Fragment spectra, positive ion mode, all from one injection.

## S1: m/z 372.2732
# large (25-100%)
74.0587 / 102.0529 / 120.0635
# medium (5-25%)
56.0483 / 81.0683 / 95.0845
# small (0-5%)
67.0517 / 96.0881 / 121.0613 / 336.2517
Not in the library, but it fragments like 3-hydroxyhexadecanoyl homoserine (CCCCCCCCCCCCCC(O)CC(=O)NC(CCO)C(=O)O) offset by -2.0157 = -H2. That gives C20H37NO5 ([M+H]+). Most simply two fewer hydrogens (one more ring or double bond), position undetermined. Treat the relationship as a lead only.
Annotated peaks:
56.0483 = C3H6N+
74.0587 = C3H8NO+
81.0683 = C6H9+
95.0845 = C7H11+
102.0529 = C4H8NO2+
120.0635 = C4H10NO3+
336.2517 = C20H34NO3+

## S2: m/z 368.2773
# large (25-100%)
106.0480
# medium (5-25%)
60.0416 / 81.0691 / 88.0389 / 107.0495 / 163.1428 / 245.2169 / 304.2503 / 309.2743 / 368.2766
Ion formula C21H38NO4+; adduct and structure open. Class: Carboxylic acids and derivatives.
Annotated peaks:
81.0691 = C6H9+
88.0389 = C3H6NO2+
106.0480 = C3H8NO3+
309.2743 = C20H37O2+
368.2766 = C21H38NO4+ (precursor)

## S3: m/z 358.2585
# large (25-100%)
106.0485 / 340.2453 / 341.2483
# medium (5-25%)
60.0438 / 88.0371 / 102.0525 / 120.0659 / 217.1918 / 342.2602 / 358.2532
C19H36NO5+; most likely C19H35NO5 as [M+H]+. No structure assigned. Class: Carboxylic acids and derivatives.
Annotated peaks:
60.0438 = C2H6NO+
106.0485 = C3H8NO3+
217.1918 = C16H25+
340.2453 = C19H34NO4+
358.2532 = C19H36NO5+ (precursor)

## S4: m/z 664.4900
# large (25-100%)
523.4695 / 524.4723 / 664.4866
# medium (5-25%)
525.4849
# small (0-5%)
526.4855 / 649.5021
Level 3: PE 30:0 | C35H70NO8P | [M+H]+.
Annotated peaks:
523.4695 = C33H63O4+
525.4849 = C33H65O4+
664.4866 = C35H71NO8P+ (precursor)
